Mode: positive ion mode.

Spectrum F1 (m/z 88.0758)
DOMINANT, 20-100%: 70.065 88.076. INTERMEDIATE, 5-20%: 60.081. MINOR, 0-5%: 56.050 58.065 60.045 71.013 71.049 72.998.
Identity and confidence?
The ion is C4H10NO+. Confidence 1.00. Retention 6.0 min.
Peaks:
  88.076 C4H10NO+ precursor
  71.049 C4H7O+ (loss of NH3)
  70.065 C4H8N+ (loss of H2O)
  60.081 C3H10N+ (loss of CO)
  60.045 C2H6NO+ (loss of C2H4)
  58.065 C3H8N+ (loss of CH2O)
  56.050 C3H6N+ (loss of CH4O)

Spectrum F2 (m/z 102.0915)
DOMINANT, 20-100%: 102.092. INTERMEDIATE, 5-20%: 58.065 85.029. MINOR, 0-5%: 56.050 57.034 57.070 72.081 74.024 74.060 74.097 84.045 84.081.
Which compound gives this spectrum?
The ion is C5H12NO+. Confidence 1.00. Retention 6.1 min.
Peaks:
  102.092 C5H12NO+ precursor
  84.081 C5H10N+ (loss of H2O)
  74.097 C4H12N+ (loss of CO)
  74.060 C3H8NO+ (loss of C2H4)
  58.065 C3H8N+ (loss of C2H4O)
  57.070 C4H9+ (loss of CH3NO)
  57.034 C3H5O+ (loss of C2H7N)
  56.050 C3H6N+ (loss of C2H6O)

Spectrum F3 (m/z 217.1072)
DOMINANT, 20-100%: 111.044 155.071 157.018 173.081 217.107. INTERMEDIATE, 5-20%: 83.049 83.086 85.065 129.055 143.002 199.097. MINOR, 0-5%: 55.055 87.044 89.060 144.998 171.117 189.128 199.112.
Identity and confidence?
The ion is C10H17O5+. Confidence 0.95. Retention 6.2 min.
Peaks:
  217.107 C10H17O5+ precursor
  199.097 C10H15O4+ (loss of H2O)
  173.081 C8H13O4+ (loss of C2H4O)
  155.071 C8H11O3+ (loss of C2H6O2)
  129.055 C6H9O3+ (loss of C4H8O2)
  111.044 C6H7O2+ (loss of C4H10O3)
  85.065 C5H9O+ (loss of C5H8O4)
  83.086 C6H11+ (loss of C4H6O5)
  83.049 C5H7O+ (loss of C5H10O4)
  55.055 C4H7+ (loss of C6H10O5)

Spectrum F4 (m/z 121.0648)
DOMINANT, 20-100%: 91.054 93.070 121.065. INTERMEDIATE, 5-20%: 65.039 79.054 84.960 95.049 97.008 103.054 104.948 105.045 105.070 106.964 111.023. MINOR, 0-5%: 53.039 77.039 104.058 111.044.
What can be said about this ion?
The ion is C8H9O+. Confidence 1.00. Retention 6.4 min.
Peaks:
  121.065 C8H9O+ precursor
  103.054 C8H7+ (loss of H2O)
  95.049 C6H7O+ (loss of C2H2)
  93.070 C7H9+ (loss of CO)
  91.054 C7H7+ (loss of CH2O)
  79.054 C6H7+ (loss of C2H2O)
  77.039 C6H5+ (loss of C2H4O)
  65.039 C5H5+ (loss of C3H4O)
  53.039 C4H5+ (loss of C4H4O)

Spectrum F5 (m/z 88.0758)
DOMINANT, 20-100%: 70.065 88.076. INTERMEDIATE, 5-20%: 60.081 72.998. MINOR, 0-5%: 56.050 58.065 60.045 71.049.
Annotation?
Ion C4H10NO+, likely [M+H]+ of C4H9NO; structure open. Confidence 0.92. Retention 6.3 min.
Ranked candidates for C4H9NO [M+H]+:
  3-iminobutan-2-ol, CC(=N)C(C)O, p=0.07
  4-iminobutan-2-ol, CC(O)CC=N, p=0.07
  4-iminobutan-1-ol, N=CCCCO, p=0.05
  something else, p=0.81
Peaks:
  88.076 C4H10NO+ precursor
  71.049 C4H7O+ (loss of NH3)
  70.065 C4H8N+ (loss of H2O)
  60.081 C3H10N+ (loss of CO)
  58.065 C3H8N+ (loss of CH2O)
  56.050 C3H6N+ (loss of CH4O)

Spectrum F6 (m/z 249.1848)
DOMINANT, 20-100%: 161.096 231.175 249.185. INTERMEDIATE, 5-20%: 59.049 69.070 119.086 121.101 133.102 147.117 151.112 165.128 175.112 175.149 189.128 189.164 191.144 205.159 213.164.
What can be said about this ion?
Ion C16H25O2+, likely [M+H]+ of C16H24O2; structure open. Confidence 0.80. Retention 6.2 min.
Peaks:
  249.185 C16H25O2+ precursor
  231.175 C16H23O+ (loss of H2O)
  213.164 C16H21+ (loss of 2 H2O)
  205.159 C14H21O+ (loss of C2H4O)
  191.144 C13H19O+ (loss of C3H6O)
  189.164 C14H21+ (loss of C2H4O2)
  189.128 C13H17O+ (loss of C3H8O)
  175.149 C13H19+ (loss of C3H6O2)
  175.112 C12H15O+ (loss of C4H10O)
  165.128 C11H17O+ (loss of C5H8O)
  161.096 C11H13O+ (loss of C5H12O)
  151.112 C10H15O+ (loss of C6H10O)
  147.117 C11H15+ (loss of C5H10O2)
  133.102 C10H13+ (loss of C6H12O2)
  121.101 C9H13+ (loss of C7H12O2)
  119.086 C9H11+ (loss of C7H14O2)
  69.070 C5H9+ (loss of C11H16O2)
  59.049 C3H7O+ (loss of C13H18O)

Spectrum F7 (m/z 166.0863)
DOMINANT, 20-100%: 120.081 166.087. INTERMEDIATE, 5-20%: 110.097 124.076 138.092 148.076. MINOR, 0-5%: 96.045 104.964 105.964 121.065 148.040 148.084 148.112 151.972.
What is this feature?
The ion is C9H12NO2+. Likely class: Carboxylic acids and derivatives. Confidence 1.00. Retention 6.4 min.
Ranked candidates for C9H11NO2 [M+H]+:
  Phenylalanine, NC(Cc1ccccc1)C(=O)O, p=0.30
  something else, p=0.70
Peaks:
  166.087 C9H12NO2+ precursor
  148.076 C9H10NO+ (loss of H2O)
  138.092 C8H12NO+ (loss of CO)
  124.076 C7H10NO+ (loss of C2H2O)
  120.081 C8H10N+ (loss of CH2O2)
  110.097 C7H12N+ (loss of C2O2)

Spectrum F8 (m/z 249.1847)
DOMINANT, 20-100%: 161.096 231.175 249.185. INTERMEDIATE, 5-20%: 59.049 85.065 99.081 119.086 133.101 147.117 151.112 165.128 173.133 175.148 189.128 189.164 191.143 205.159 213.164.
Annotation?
Ion C16H25O2+, likely [M+H]+ of C16H24O2; structure open. Confidence 0.80. Retention 6.0 min.
Peaks:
  249.185 C16H25O2+ precursor
  231.175 C16H23O+ (loss of H2O)
  213.164 C16H21+ (loss of 2 H2O)
  205.159 C14H21O+ (loss of C2H4O)
  191.143 C13H19O+ (loss of C3H6O)
  189.164 C14H21+ (loss of C2H4O2)
  189.128 C13H17O+ (loss of C3H8O)
  175.148 C13H19+ (loss of C3H6O2)
  173.133 C13H17+ (loss of C3H8O2)
  165.128 C11H17O+ (loss of C5H8O)
  161.096 C11H13O+ (loss of C5H12O)
  151.112 C10H15O+ (loss of C6H10O)
  147.117 C11H15+ (loss of C5H10O2)
  133.101 C10H13+ (loss of C6H12O2)
  119.086 C9H11+ (loss of C7H14O2)
  99.081 C6H11O+ (loss of C10H14O)
  85.065 C5H9O+ (loss of C11H16O)
  59.049 C3H7O+ (loss of C13H18O)

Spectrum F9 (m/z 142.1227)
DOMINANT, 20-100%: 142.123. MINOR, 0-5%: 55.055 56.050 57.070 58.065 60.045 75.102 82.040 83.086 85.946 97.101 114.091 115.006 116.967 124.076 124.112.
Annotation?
The ion is C8H16NO+. Confidence 0.97. Retention 6.4 min.
Ranked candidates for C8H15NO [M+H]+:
  N-Cyclohexylacetamide, CC(=O)NC1CCCCC1, p=0.25
  something else, p=0.75
Peaks:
  142.123 C8H16NO+ precursor
  124.112 C8H14N+ (loss of H2O)
  114.091 C6H12NO+ (loss of C2H4)
  97.101 C7H13+ (loss of CH3NO)
  83.086 C6H11+ (loss of C2H5NO)
  60.045 C2H6NO+ (loss of C6H10)
  58.065 C3H8N+ (loss of C5H8O)
  57.070 C4H9+ (loss of C4H7NO)
  56.050 C3H6N+ (loss of C5H10O)
  55.055 C4H7+ (loss of C4H9NO)

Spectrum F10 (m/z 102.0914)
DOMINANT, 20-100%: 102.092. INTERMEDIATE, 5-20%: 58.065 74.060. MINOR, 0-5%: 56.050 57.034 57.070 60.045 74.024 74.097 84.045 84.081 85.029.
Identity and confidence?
The ion is C5H12NO+. Confidence 1.00. Retention 6.3 min.
Peaks:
  102.092 C5H12NO+ precursor
  84.081 C5H10N+ (loss of H2O)
  74.097 C4H12N+ (loss of CO)
  74.060 C3H8NO+ (loss of C2H4)
  58.065 C3H8N+ (loss of C2H4O)
  57.070 C4H9+ (loss of CH3NO)
  56.050 C3H6N+ (loss of C2H6O)

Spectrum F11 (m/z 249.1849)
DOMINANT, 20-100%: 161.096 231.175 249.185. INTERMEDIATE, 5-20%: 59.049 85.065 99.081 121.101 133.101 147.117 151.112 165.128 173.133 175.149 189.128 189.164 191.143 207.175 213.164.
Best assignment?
Ion C16H25O2+, likely [M+H]+ of C16H24O2; structure open. Confidence 0.80. Retention 6.4 min.
Peaks:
  249.185 C16H25O2+ precursor
  231.175 C16H23O+ (loss of H2O)
  213.164 C16H21+ (loss of 2 H2O)
  207.175 C14H23O+ (loss of C2H2O)
  191.143 C13H19O+ (loss of C3H6O)
  189.164 C14H21+ (loss of C2H4O2)
  189.128 C13H17O+ (loss of C3H8O)
  175.149 C13H19+ (loss of C3H6O2)
  173.133 C13H17+ (loss of C3H8O2)
  165.128 C11H17O+ (loss of C5H8O)
  161.096 C11H13O+ (loss of C5H12O)
  151.112 C10H15O+ (loss of C6H10O)
  147.117 C11H15+ (loss of C5H10O2)
  133.101 C10H13+ (loss of C6H12O2)
  121.101 C9H13+ (loss of C7H12O2)
  99.081 C6H11O+ (loss of C10H14O)
  85.065 C5H9O+ (loss of C11H16O)
  59.049 C3H7O+ (loss of C13H18O)

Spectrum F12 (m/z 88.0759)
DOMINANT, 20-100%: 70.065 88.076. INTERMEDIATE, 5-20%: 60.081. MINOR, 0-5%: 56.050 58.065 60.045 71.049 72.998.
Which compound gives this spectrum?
Ion C4H10NO+, likely [M+H]+ of C4H9NO; structure open. Confidence 0.92. Retention 6.2 min.
Ranked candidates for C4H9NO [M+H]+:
  3-iminobutan-2-ol, CC(=N)C(C)O, p=0.07
  4-iminobutan-2-ol, CC(O)CC=N, p=0.07
  4-iminobutan-1-ol, N=CCCCO, p=0.05
  something else, p=0.81
Peaks:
  88.076 C4H10NO+ precursor
  71.049 C4H7O+ (loss of NH3)
  70.065 C4H8N+ (loss of H2O)
  60.081 C3H10N+ (loss of CO)
  60.045 C2H6NO+ (loss of C2H4)
  58.065 C3H8N+ (loss of CH2O)
  56.050 C3H6N+ (loss of CH4O)

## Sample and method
Mass spectrometer: Q Exactive HF
Extract: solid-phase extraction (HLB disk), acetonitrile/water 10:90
Method: LC-HRMS Q Exactive HF, positive mode
Setting: river, Luxembourg monitoring
Material: river surface water
Dataset: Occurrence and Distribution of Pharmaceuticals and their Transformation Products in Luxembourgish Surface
